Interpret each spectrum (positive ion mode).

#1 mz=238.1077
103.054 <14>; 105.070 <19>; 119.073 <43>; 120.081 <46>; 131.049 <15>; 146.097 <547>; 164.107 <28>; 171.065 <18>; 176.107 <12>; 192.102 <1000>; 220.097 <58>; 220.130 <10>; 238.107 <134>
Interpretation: Peaks explained: 192.102 C11H14NO2+, 146.097 C10H12N+. C12H15NO4, [M+H]+, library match (level 2). SMILES CC(NC(Cc1ccccc1)C(=O)O)C(=O)O A positional isomer or stereoisomer could give the same spectrum. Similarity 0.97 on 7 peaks. RT = 121 s

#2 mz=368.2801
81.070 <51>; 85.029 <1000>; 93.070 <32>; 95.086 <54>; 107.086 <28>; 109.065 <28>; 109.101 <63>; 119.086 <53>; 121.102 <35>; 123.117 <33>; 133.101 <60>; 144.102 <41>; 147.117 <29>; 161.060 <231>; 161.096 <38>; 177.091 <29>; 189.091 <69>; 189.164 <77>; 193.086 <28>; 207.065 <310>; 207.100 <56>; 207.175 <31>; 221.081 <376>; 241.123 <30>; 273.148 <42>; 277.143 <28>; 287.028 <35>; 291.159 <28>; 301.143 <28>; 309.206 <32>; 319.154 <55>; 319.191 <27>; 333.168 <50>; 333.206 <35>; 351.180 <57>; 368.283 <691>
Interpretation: Main product ions: 189.164 C14H21+, 161.060 C10H9O2+, 85.029 C4H5O2+. Lipid: CAR 14:2 (C21H37NO4, [M+H]+). RT = 557 s

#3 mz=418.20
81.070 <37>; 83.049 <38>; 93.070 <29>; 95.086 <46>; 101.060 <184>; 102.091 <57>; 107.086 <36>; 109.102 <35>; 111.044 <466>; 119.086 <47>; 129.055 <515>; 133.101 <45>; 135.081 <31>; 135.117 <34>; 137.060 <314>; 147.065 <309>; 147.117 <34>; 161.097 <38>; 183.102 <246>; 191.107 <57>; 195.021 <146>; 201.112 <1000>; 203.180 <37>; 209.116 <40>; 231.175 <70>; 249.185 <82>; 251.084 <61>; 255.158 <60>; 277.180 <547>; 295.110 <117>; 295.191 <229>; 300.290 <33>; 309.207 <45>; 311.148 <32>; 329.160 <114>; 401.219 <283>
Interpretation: Fragment formulas: 277.180 C17H25O3+, 201.112 C10H17O4+, 147.065 C6H11O4+, 137.060 C8H9O2+, 129.055 C6H9O3+, 111.044 C6H7O2+. Lipid: LPE 14:4 (C19H32NO7P, [M+H]+). RT = 576 s

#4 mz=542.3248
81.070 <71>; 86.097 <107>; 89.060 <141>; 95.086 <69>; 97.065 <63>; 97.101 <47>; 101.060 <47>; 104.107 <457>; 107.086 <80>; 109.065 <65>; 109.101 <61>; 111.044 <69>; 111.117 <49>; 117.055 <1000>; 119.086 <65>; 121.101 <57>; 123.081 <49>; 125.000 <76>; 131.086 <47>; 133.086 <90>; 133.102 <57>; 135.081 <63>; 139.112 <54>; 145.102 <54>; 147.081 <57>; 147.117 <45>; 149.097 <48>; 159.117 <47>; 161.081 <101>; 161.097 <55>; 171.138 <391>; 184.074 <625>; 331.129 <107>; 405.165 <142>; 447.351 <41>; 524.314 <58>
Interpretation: Peaks explained: 184.074 C5H15NO4P+, 117.055 C5H9O3+. Fragments are those of a lysophosphatidylcholine. Mass fits LPC 20:5, C28H48NO7P, as [M+H]+. RT = 587 s

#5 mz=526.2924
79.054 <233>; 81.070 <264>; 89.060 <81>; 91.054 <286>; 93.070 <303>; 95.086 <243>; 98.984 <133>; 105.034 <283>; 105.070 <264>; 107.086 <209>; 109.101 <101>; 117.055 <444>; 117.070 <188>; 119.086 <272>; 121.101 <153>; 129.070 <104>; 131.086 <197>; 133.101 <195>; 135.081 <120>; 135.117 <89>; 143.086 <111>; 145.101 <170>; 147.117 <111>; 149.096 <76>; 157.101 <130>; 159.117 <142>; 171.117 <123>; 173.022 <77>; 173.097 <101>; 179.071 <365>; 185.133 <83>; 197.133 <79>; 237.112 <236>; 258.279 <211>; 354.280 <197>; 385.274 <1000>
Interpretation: Peaks explained: 385.274 C25H37O3+, 117.055 C5H9O3+. Level 3: LPE 22:6 | C27H44NO7P | [M+H]+. RT = 598 s

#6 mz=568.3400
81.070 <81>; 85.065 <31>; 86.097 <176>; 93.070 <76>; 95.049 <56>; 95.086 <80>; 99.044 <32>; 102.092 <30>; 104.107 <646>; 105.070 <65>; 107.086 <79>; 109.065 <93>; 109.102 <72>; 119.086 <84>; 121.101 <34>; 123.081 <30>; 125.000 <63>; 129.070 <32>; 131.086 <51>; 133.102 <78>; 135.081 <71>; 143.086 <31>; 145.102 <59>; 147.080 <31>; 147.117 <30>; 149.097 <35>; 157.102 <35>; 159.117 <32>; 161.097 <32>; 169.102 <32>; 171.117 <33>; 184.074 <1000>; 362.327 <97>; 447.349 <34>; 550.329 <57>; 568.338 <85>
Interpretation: Main product ions: 362.327 C20H44NO4+, 184.074 C5H15NO4P+, 119.086 C9H11+, 109.065 C7H9O+, 104.107 C5H14NO+, 86.097 C5H12N+. Level 3: LPC 22:6 | C30H50NO7P | [M+H]+. RT = 601 s

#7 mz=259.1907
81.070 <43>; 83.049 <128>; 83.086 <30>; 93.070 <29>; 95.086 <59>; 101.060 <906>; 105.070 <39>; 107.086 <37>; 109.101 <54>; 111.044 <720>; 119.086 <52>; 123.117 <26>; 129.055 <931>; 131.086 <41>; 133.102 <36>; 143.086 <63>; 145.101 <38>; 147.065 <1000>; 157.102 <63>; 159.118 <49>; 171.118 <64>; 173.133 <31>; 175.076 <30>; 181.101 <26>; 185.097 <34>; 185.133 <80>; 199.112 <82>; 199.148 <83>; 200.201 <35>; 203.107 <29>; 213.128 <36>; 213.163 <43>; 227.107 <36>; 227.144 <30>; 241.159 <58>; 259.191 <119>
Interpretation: Fragment formulas: 147.065 C6H11O4+, 129.055 C6H9O3+, 101.060 C5H9O2+. C14H26O4, [M+H]+: dibutyladipate or an isomer (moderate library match). CCCCOC(=O)CCCCC(=O)OCCCC. (Lipids and lipid-like molecules / Fatty Acyls). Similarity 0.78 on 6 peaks. RT = 605 s

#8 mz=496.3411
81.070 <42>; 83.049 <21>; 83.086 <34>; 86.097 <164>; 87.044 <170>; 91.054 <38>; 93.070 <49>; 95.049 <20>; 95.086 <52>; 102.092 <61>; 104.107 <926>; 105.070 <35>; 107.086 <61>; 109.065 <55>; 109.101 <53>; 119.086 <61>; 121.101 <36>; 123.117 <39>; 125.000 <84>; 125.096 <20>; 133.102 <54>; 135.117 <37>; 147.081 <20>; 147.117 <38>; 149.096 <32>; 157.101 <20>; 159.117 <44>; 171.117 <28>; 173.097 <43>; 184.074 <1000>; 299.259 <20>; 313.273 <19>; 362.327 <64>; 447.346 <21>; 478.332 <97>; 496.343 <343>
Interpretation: Fragment formulas: 184.074 C5H15NO4P+, 104.107 C5H14NO+, 87.044 C4H7O2+. Lipid: LPC 16:0 (C24H50NO7P, [M+H]+). RT = 615 s

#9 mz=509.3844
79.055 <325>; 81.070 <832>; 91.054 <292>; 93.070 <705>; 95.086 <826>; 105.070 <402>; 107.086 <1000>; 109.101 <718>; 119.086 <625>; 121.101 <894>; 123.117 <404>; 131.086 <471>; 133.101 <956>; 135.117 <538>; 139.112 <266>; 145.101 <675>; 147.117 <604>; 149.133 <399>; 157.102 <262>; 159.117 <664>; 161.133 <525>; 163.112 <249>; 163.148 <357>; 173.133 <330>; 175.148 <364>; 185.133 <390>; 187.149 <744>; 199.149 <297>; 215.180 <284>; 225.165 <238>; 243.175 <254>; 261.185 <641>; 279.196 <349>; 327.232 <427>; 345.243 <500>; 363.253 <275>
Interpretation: Assigned ions: 187.149 C14H19+, 133.101 C10H13+, 121.101 C9H13+, 107.086 C8H11+, 95.086 C7H11+, 81.070 C6H9+. C30H52O6, [M+H]+: 2alpha,3beta,12alpha,21,24(R),25-Hexahydroxylanost-8-ene or an isomer (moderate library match). CC(C)(O)C(O)CCC(CO)C1CCC2(C)C3=C(CC(O)C12C)C1(C)CC(O)C(O)C(C)(C)C1CC3. (Prenol lipids). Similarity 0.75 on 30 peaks. RT = 671 s

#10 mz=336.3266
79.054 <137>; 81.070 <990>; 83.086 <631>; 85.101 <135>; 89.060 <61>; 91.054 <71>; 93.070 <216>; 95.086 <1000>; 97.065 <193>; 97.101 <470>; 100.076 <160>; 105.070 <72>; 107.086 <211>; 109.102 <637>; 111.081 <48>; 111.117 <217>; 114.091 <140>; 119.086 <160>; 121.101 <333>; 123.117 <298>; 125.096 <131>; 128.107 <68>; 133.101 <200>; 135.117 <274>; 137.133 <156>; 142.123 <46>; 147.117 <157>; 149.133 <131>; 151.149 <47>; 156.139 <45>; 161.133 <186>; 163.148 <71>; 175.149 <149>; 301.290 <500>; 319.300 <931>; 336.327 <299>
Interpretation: Not annotated. RT = 705 s

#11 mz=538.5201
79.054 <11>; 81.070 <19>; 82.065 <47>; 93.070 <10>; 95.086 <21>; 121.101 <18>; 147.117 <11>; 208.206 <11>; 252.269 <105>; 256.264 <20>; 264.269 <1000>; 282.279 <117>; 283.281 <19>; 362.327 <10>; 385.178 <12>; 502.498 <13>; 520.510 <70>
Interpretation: Peaks explained: 520.510 C34H66NO2+, 282.279 C18H36NO+, 264.269 C18H34N+, 252.269 C17H34N+. Fragments are those of a ceramide. Mass fits Cer 18:1;O2/16:0, C34H67NO3, as [M+H]+. RT = 746 s

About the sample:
Source given for the study: environmental samples
Acquired on: Q Exactive
Setting: coral reef, Moorea
Material: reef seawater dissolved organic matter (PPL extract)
Extract: solid-phase extraction (PPL)
Study: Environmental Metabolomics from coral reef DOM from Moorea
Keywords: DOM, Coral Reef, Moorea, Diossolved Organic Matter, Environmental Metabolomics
